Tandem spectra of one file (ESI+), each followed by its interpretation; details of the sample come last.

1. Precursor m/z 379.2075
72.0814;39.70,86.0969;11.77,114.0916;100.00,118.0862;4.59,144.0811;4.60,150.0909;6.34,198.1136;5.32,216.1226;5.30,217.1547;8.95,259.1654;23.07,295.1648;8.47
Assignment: C16H31N2O8+; most likely C16H30N2O8 as [M+H]+. No structure assigned. Likely class: Carboxylic acids and derivatives. tR 1.3 min.
Peaks:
  72.0814 C4H10N+
  86.0969 C5H12N+
  114.0916 C6H12NO+
  118.0862 C5H12NO2+
  144.0811 C10H10N+
  150.0909 C9H12NO+
  198.1136 C10H16NO3+ loss of C6H15NO5
  216.1226 C10H18NO4+ loss of C6H13NO4
  217.1547 C10H21N2O3+ loss of C6H10O5
  259.1654 C12H23N2O4+ loss of C4H8O4

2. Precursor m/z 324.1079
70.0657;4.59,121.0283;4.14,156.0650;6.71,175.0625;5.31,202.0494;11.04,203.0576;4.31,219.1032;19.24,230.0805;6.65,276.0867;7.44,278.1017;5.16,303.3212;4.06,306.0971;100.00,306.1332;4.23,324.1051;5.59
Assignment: The ion is C15H18NO7+. tR 0.9 min.
Peaks:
  70.0657 C4H8N+
  121.0283 C7H5O2+
  156.0650 C7H10NO3+ loss of C8H8O4
  202.0494 C11H8NO3+ loss of C4H10O4
  276.0867 C14H14NO5+ loss of CH4O2
  306.0971 C15H16NO6+ loss of H2O
  324.1051 precursor

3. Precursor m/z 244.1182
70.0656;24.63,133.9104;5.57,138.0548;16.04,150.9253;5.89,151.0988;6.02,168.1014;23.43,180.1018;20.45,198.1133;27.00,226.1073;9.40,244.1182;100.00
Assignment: The ion is C11H18NO5+. tR 1.8 min.
Candidates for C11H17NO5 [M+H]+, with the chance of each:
  CC(C)C(NC(=O)CC=CCC(=O)O)C(=O)O (in silico), p=0.11
  not listed, p=0.89
Peaks:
  70.0656 C4H8N+ loss of C7H10O5
  138.0548 C7H8NO2+ loss of C4H10O3
  151.0988 C9H13NO+•
  168.1014 C9H14NO2+ loss of C2H4O3
  180.1018 C10H14NO2+ loss of CH2O2 + H2O
  198.1133 C10H16NO3+ loss of CH2O2
  226.1073 C11H16NO4+ loss of H2O
  244.1182 precursor

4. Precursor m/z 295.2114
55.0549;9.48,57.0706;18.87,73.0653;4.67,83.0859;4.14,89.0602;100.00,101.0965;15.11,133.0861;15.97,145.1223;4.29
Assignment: The ion is C14H31O6+. Likely class: Organooxygen compounds. tR 3.0 min.
Peaks:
  55.0549 C4H7+
  57.0706 C4H9+
  73.0653 C4H9O+
  83.0859 C6H11+
  89.0602 C4H9O2+
  101.0965 C6H13O+ loss of C8H18O5
  133.0861 C6H13O3+ loss of C8H18O3
  145.1223 C8H17O2+ loss of C6H14O4

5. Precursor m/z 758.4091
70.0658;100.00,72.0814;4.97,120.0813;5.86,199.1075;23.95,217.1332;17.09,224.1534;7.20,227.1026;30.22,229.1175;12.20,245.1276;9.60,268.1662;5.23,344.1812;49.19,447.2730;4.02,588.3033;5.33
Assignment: C37H56N7O10+; most likely C37H55N7O10 as [M+H]+. No structure assigned. Likely class: Carboxylic acids and derivatives. tR 2.6 min.
Candidates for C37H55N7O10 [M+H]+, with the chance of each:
  CC(NC(=O)C(N)C(C)C)C(=O)N1CCCC1C(=O)NC(Cc1ccccc1)C(=O)N1CCCC1C(=O)NC(CCC(=O)O)C(=O)NC(C(=O)O)C(C)C (in silico), p=0.19
  not listed, p=0.81
Peaks:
  70.0658 C4H8N+
  72.0814 C4H10N+
  120.0813 C8H10N+
  199.1075 C9H15N2O3+
  217.1332 C13H17N2O+
  227.1026 C10H15N2O4+
  229.1175 C8H15N5O3+•
  268.1662 C13H22N3O3+
  447.2730 C22H35N6O4+
  588.3033 C29H42N5O8+ loss of C8H14N2O2

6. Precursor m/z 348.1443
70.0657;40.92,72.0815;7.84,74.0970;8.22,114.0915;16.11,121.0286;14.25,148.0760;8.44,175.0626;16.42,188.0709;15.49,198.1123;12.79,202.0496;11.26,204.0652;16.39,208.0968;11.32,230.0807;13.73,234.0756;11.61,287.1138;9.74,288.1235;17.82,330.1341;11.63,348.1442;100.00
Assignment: C18H22NO6+; most likely C18H21NO6 as [M+H]+. No structure assigned. tR 2.7 min.
Peaks:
  70.0657 C4H8N+
  72.0815 C4H10N+
  74.0970 C4H12N+
  114.0915 C6H12NO+
  121.0286 C7H5O2+
  148.0760 C9H10NO+
  175.0626 C10H9NO2+•
  188.0709 C11H10NO2+ loss of C7H12O4
  198.1123 C10H16NO3+ loss of C8H6O3
  202.0496 C11H8NO3+ loss of C7H14O3
  204.0652 C11H10NO3+ loss of C7H12O3
  208.0968 C11H14NO3+ loss of C7H8O3
  230.0807 C13H12NO3+ loss of C5H10O3
  234.0756 C12H12NO4+ loss of C6H10O2
  288.1235 C16H18NO4+ loss of C2H4O2
  330.1341 C18H20NO5+ loss of H2O
  348.1442 precursor

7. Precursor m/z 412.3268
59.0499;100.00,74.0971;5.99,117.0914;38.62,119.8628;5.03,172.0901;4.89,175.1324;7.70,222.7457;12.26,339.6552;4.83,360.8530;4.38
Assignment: C20H46NO7+; most likely C20H42O7 as [M+NH4]+. No structure assigned. Likely class: Organooxygen compounds. tR 3.2 min.
Candidates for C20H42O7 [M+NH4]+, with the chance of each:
  CCOC(C)COC(C)COC(C)COC(C)COC(C)COC(C)CO, p=0.24
  CCOCC(C)OCC(C)OCC(C)OCC(C)OCC(C)OCC(C)O, p=0.20
  not listed, p=0.56
Peaks:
  59.0499 C3H7O+
  117.0914 C6H13O2+
  175.1324 C9H19O3+

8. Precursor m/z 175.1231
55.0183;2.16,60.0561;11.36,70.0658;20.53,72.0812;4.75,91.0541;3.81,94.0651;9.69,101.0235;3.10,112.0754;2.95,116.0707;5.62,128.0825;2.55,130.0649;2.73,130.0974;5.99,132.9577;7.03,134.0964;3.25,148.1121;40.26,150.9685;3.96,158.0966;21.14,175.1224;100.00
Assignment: The ion is C11H15N2+. tR 0.5 min.
Peaks:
  70.0658 C4H8N+ loss of C7H7N
  72.0812 C4H10N+ loss of C7H5N
  91.0541 C7H7+ loss of C4H8N2
  94.0651 C6H8N+ loss of C5H7N
  130.0649 C9H8N+ loss of C2H7N
  134.0964 C9H12N+ loss of C2H3N
  148.1121 C10H14N+ loss of HCN
  158.0966 C11H12N+ loss of NH3
  175.1224 precursor

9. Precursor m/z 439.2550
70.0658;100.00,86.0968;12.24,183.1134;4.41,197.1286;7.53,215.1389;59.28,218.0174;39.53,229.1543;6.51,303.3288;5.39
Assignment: C21H35N4O6+; most likely C21H34N4O6 as [M+H]+. No structure assigned. Likely class: Polypeptides. tR 2.6 min.
Candidates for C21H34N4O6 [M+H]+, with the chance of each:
  CCC(C)C(NC(=O)C1CCC(=O)N1)C(=O)N1CCCC1C(=O)NC(C(=O)O)C(C)C (in silico), p=0.07
  CC(C)CC(NC(=O)C1CCC(=O)N1)C(=O)N1CCCC1C(=O)NC(C(=O)O)C(C)C (in silico), p=0.05
  not listed, p=0.88
Peaks:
  70.0658 C4H8N+
  86.0968 C5H12N+
  183.1134 C9H15N2O2+
  197.1286 C10H17N2O2+
  215.1389 C10H19N2O3+
  229.1543 C11H21N2O3+

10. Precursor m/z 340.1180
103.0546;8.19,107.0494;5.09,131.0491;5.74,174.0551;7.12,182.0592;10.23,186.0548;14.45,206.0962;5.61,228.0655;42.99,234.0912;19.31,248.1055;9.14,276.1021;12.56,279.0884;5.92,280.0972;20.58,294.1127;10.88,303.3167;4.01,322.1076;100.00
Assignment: C19H18NO5+; most likely C19H17NO5 as [M+H]+. No structure assigned. tR 3.6 min.
Peaks:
  103.0546 C8H7+
  107.0494 C7H7O+
  131.0491 C9H7O+
  174.0551 C10H8NO2+ loss of C9H10O3
  186.0548 C11H8NO2+ loss of C8H10O3
  206.0962 C15H12N+ loss of C4H6O5
  228.0655 C13H10NO3+ loss of C6H8O2
  234.0912 C16H12NO+ loss of C3H6O4
  276.1021 C18H14NO2+ loss of CH2O2 + H2O
  280.0972 C17H14NO3+ loss of C2H4O2
  294.1127 C18H16NO3+ loss of CH2O2
  322.1076 C19H16NO4+ loss of H2O

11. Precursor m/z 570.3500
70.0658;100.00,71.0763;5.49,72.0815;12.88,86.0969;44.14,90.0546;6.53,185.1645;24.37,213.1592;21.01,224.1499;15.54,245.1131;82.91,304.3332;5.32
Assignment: The ion is C27H48N5O8+. Likely class: Polypeptides. tR 2.2 min.
Peaks:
  70.0658 C4H8N+
  72.0815 C4H10N+
  86.0969 C5H12N+
  90.0546 C3H8NO2+
  185.1645 C10H21N2O+
  224.1499 C9H22NO5+
  245.1131 C10H17N2O5+

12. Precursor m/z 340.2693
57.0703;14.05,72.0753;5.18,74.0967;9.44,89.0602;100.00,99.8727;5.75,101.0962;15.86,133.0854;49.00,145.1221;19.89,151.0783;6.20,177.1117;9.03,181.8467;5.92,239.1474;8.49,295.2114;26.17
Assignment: C16H38NO6+; most likely C16H34O6 as [M+NH4]+. No structure assigned. tR 3.0 min.
Candidates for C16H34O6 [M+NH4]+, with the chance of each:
  CCCCOCCOCCOCCOCCOCCOCC, p=0.08
  2-[2-[2-[2-(2-hexoxyethoxy)ethoxy]ethoxy]ethoxy]ethanol, CCCCCCOCCOCCOCCOCCOCCO, p=0.08
  not listed, p=0.84
Peaks:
  57.0703 C4H9+
  89.0602 C4H9O2+
  101.0962 C6H13O+
  133.0854 C6H13O3+
  145.1221 C8H17O2+ loss of C8H21NO4
  177.1117 C8H17O4+ loss of C8H21NO2
  295.2114 C14H31O6+ loss of C2H7N

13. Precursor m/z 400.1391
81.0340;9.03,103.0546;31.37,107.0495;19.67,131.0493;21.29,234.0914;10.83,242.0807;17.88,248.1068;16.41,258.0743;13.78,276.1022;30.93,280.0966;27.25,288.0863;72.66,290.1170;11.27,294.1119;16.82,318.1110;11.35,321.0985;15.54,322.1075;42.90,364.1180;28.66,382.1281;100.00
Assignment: C21H22NO7+; most likely C21H21NO7 as [M+H]+. No structure assigned. tR 2.8 min.
Peaks:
  81.0340 C5H5O+
  103.0546 C8H7+
  107.0495 C7H7O+
  131.0493 C9H7O+
  234.0914 C16H12NO+ loss of C5H10O6
  248.1068 C17H14NO+ loss of C4H8O6
  258.0743 C11H14O7+•
  276.1022 C18H14NO2+ loss of C3H8O5
  280.0966 C17H14NO3+ loss of C4H8O4
  288.0863 C15H14NO5+ loss of C6H8O2
  318.1110 C17H18O6+•
  321.0985 C16H17O7+ loss of C5H5N
  322.1075 C19H16NO4+ loss of C2H6O3
  364.1180 C21H18NO5+ loss of 2 H2O
  382.1281 C21H20NO6+ loss of H2O

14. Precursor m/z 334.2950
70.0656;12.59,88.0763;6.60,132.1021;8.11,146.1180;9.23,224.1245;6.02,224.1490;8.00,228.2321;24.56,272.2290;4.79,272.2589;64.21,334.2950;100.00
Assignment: The ion is C18H40NO4+. Likely class: Organonitrogen compounds. tR 3.7 min.
Peaks:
  70.0656 C4H8N+
  88.0763 C4H10NO+
  132.1021 C6H14NO2+
  146.1180 C7H16NO2+ loss of C11H24O2
  228.2321 C14H30NO+ loss of C4H10O3
  272.2589 C16H34NO2+ loss of C2H6O2
  334.2950 precursor

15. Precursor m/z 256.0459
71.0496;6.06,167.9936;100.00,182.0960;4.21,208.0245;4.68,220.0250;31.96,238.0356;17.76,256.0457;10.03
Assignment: C11H14NO2S2+; most likely C11H13NO2S2 as [M+H]+. No structure assigned. tR 3.6 min.
Candidates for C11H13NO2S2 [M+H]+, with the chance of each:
  CC(O)(CO)CSc1nc2ccccc2s1 (in silico), p=0.15
  CC(CO)(CO)N=c1ssc2ccccc12, p=0.14
  CC(CO)(CO)n1sc2ccccc2c1=S, p=0.09
  not listed, p=0.62
Peaks:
  71.0496 C4H7O+ loss of C7H7NOS2
  167.9936 C7H6NS2+ loss of C4H8O2
  208.0245 C10H10NS2+ loss of CH4O2
  220.0250 C11H10NS2+ loss of 2 H2O
  238.0356 C11H12NOS2+ loss of H2O
  256.0457 precursor

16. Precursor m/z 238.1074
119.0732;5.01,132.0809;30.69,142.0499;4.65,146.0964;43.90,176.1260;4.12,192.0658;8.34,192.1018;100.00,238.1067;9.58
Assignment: C12H15NO4, [M+H]+: c1ccc(CC(NC(C)C(=O)O)C(=O)O)cc1 or an isomer (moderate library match). tR 0.5 min.
Peaks:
  146.0964 C10H12N+ loss of C2H4O4
  192.0658 C10H10NO3+ loss of C2H6O
  192.1018 C11H14NO2+ loss of CH2O2
  238.1067 precursor

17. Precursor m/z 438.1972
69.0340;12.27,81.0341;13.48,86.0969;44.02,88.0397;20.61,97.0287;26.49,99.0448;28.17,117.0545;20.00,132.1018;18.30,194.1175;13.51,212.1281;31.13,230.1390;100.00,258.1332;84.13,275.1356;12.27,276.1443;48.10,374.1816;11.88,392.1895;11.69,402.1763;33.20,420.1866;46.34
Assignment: The ion is C18H32NO11+. tR 1.6 min.
Peaks:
  69.0340 C4H5O+
  81.0341 C5H5O+
  86.0969 C5H12N+
  88.0397 C3H6NO2+
  97.0287 C5H5O2+
  99.0448 C5H7O2+
  117.0545 C5H9O3+
  132.1018 C6H14NO2+
  194.1175 C11H16NO2+
  212.1281 C11H18NO3+
  230.1390 C11H20NO4+
  276.1443 C12H22NO6+ loss of C6H10O5
  374.1816 C17H28NO8+ loss of CH2O2 + H2O
  402.1763 C18H28NO9+ loss of 2 H2O
  420.1866 C18H30NO10+ loss of H2O

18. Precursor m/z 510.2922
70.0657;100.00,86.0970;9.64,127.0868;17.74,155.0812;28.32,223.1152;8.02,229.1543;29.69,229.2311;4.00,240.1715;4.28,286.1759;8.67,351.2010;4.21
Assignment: C24H40N5O7+; most likely C24H39N5O7 as [M+H]+. No structure assigned. Likely class: Polypeptides. tR 3.1 min.
Peaks:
  70.0657 C4H8N+
  86.0970 C5H12N+
  127.0868 C6H11N2O+
  155.0812 C7H11N2O2+
  229.1543 C11H21N2O3+
  240.1715 C12H22N3O2+
  286.1759 C13H24N3O4+

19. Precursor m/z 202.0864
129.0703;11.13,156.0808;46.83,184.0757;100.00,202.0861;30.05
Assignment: Formula only (level 4): ion C12H12NO2+; adduct uncertain. tR 2.0 min.
Peaks:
  129.0703 C10H9+ loss of C2H3NO2
  156.0808 C11H10N+ loss of CH2O2
  184.0757 C12H10NO+ loss of H2O
  202.0861 precursor

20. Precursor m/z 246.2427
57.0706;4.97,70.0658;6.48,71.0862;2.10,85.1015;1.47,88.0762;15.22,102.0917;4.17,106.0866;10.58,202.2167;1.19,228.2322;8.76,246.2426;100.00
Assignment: The ion is C14H32NO2+. tR 3.5 min.
Peaks:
  57.0706 C4H9+ loss of C10H23NO2
  71.0862 C5H11+ loss of C9H21NO2
  85.1015 C6H13+ loss of C8H19NO2
  202.2167 C12H28NO+ loss of C2H4O
  228.2322 C14H30NO+ loss of H2O
  246.2426 precursor

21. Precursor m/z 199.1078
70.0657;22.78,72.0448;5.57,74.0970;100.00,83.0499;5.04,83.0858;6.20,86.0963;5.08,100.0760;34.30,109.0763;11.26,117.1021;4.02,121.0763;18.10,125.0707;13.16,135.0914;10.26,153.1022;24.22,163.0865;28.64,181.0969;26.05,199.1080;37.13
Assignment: C9H15N2O3+; most likely C9H14N2O3 as [M+H]+. No structure assigned. tR 0.4 min.
Candidates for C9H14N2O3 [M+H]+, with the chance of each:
  2-Methyl-3-(2',3',4'-trihydroxybutyl)pyrazine, Cc1nccnc1CC(O)C(O)CO, p=0.28
  OCCc1cnc(CCO)c(CO)n1 (in silico), p=0.05
  not listed, p=0.67
Peaks:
  70.0657 C4H8N+ loss of C5H7NO3
  72.0448 C3H6NO+ loss of C6H9NO2
  74.0970 C4H12N+ loss of C5H3NO3
  83.0499 C5H7O+ loss of C4H8N2O2
  83.0858 C6H11+ loss of C3H4N2O3
  86.0963 C5H12N+ loss of C4H3NO3
  100.0760 C5H10NO+ loss of C4H5NO2
  109.0763 C6H9N2+ loss of C3H6O3
  117.1021 C5H13N2O+ loss of C4H2O2
  121.0763 C7H9N2+ loss of C2H6O3
  125.0707 C6H9N2O+ loss of C3H6O2
  135.0914 C8H11N2+ loss of CH2O2 + H2O
  153.1022 C8H13N2O+ loss of CH2O2
  163.0865 C9H11N2O+ loss of 2 H2O
  181.0969 C9H13N2O2+ loss of H2O
  199.1080 precursor

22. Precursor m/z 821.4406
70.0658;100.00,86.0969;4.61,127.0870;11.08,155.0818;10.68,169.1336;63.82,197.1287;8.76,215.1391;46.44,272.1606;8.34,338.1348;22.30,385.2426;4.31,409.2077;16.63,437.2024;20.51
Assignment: C38H61N8O12+; most likely C38H60N8O12 as [M+H]+. No structure assigned. Likely class: Polypeptides. tR 2.9 min.
Candidates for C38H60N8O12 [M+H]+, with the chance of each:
  CC(C)CC(NC(=O)C(NC(=O)C1CCCN1C(=O)C(CCC(=O)O)NC(=O)C1CCC(=O)N1)C(C)C)C(=O)NCC(=O)N1CCCC1C(=O)NC(C(=O)O)C(C)C (in silico), p=0.19
  not listed, p=0.81
Peaks:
  70.0658 C4H8N+
  86.0969 C5H12N+
  127.0870 C6H11N2O+
  155.0818 C7H11N2O2+
  169.1336 C9H17N2O+
  197.1287 C10H17N2O2+
  215.1391 C10H19N2O3+
  272.1606 C12H22N3O4+
  338.1348 C15H20N3O6+

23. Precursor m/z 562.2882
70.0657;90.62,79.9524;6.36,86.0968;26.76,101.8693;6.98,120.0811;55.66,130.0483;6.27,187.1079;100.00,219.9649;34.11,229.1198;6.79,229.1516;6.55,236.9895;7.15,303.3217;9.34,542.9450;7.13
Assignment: C27H40N5O8+; most likely C27H39N5O8 as [M+H]+. No structure assigned. Likely class: Polypeptides. tR 2.3 min.
Peaks:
  70.0657 C4H8N+
  86.0968 C5H12N+
  120.0811 C8H10N+
  187.1079 C8H15N2O3+

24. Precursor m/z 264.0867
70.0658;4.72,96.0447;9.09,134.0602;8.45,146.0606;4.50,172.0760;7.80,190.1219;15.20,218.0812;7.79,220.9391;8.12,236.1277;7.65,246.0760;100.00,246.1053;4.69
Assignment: C13H14NO5+; most likely C13H13NO5 as [M+H]+. No structure assigned. tR 2.1 min.
Peaks:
  70.0658 C4H8N+ loss of C9H6O5
  96.0447 C5H6NO+ loss of C8H8O4
  134.0602 C8H8NO+ loss of C5H6O4
  146.0606 C9H8NO+ loss of C4H6O4
  172.0760 C11H10NO+ loss of C2H4O4
  218.0812 C12H12NO3+ loss of CH2O2
  246.0760 C13H12NO4+ loss of H2O

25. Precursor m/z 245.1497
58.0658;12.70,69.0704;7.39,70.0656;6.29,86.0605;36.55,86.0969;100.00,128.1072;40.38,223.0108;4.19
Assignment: C11H21N2O4+; most likely C11H20N2O4 as [M+H]+. No structure assigned. Likely class: Carboxylic acids and derivatives. tR 0.6 min.
Peaks:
  58.0658 C3H8N+ loss of C8H13NO4
  69.0704 C5H9+ loss of C6H12N2O4
  70.0656 C4H8N+ loss of C7H13NO4
  86.0605 C4H8NO+ loss of C7H13NO3
  86.0969 C5H12N+ loss of C6H9NO4
  128.1072 C7H14NO+ loss of C4H7NO3

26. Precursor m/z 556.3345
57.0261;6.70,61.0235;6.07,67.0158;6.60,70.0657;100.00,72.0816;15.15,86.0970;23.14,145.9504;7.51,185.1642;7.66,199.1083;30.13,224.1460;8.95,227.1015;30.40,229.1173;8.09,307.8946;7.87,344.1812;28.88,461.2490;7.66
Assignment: C26H46N5O8+; most likely C26H45N5O8 as [M+H]+. No structure assigned. tR 2.1 min.
Peaks:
  70.0657 C4H8N+
  72.0816 C4H10N+
  86.0970 C5H12N+
  199.1083 C9H15N2O3+
  227.1015 C8H13N5O3+•

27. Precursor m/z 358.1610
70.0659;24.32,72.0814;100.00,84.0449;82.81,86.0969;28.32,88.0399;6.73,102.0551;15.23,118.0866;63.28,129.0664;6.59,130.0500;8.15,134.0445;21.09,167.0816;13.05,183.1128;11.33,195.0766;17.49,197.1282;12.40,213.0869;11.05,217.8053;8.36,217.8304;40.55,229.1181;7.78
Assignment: The ion is C15H24N3O7+. tR 0.8 min.
Peaks:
  70.0659 C4H8N+
  72.0814 C4H10N+
  84.0449 C4H6NO+
  86.0969 C5H12N+
  88.0399 C3H6NO2+
  102.0551 C4H8NO2+
  118.0866 C5H12NO2+
  129.0664 C5H9N2O2+
  130.0500 C5H8NO3+
  134.0445 C4H8NO4+
  167.0816 C8H11N2O2+ loss of C7H13NO5
  183.1128 C9H15N2O2+ loss of C6H9NO5
  195.0766 C9H11N2O3+ loss of C6H13NO4
  197.1282 C10H17N2O2+ loss of C5H7NO5
  213.0869 C9H13N2O4+ loss of C6H11NO3
  229.1181 C10H17N2O4+ loss of C5H7NO3

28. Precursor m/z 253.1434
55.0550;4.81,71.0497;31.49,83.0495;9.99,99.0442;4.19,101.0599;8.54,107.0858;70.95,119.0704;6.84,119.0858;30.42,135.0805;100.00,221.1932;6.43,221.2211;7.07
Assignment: C14H21O4+; most likely C14H20O4 as [M+H]+. No structure assigned. Likely class: Benzene and substituted derivatives. tR 3.5 min.
Candidates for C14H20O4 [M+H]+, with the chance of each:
  Cc1ccc(C2OCC(CO)(CO)CO2)cc1C, p=0.40
  not listed, p=0.60
Peaks:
  55.0550 C4H7+ loss of C10H14O4
  71.0497 C4H7O+ loss of C10H14O3
  83.0495 C5H7O+ loss of C9H14O3
  99.0442 C5H7O2+ loss of C9H14O2
  101.0599 C5H9O2+ loss of C9H12O2
  107.0858 C8H11+ loss of C6H10O4
  119.0704 C5H11O3+ loss of C9H10O
  119.0858 C9H11+ loss of C5H10O4
  135.0805 C9H11O+ loss of C5H10O3

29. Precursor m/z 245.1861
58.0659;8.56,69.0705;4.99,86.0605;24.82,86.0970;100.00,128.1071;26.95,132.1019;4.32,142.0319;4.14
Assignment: C12H25N2O3+; most likely C12H24N2O3 as [M+H]+. No structure assigned. Likely class: Carboxylic acids and derivatives. tR 0.6 min.
Candidates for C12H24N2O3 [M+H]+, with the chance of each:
  Isoleucylisoleucine, CCC(C)C(N)C(=O)NC(C(=O)O)C(C)CC, p=0.06
  Leucylleucine, CC(C)CC(N)C(=O)NC(CC(C)C)C(=O)O, p=0.05
  H-Leu-Ile-OH, CCC(C)C(NC(=O)C(N)CC(C)C)C(=O)O, p=0.05
  H-Ile-Leu-OH, CCC(C)C(N)C(=O)NC(CC(C)C)C(=O)O, p=0.04
  not listed, p=0.80
Peaks:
  58.0659 C3H8N+ loss of C9H17NO3
  69.0705 C5H9+ loss of C7H16N2O3
  86.0605 C4H8NO+ loss of C8H17NO2
  86.0970 C5H12N+ loss of C7H13NO3
  128.1071 C7H14NO+ loss of C5H11NO2
  132.1019 C6H14NO2+ loss of C6H11NO

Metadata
The study covers: Botrytis cinerea, Bacillus subtilis
Instrument: Q Exactive HF
Sample: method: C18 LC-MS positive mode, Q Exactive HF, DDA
Data set: Botrytis-Bacillus - Interaction
MassIVE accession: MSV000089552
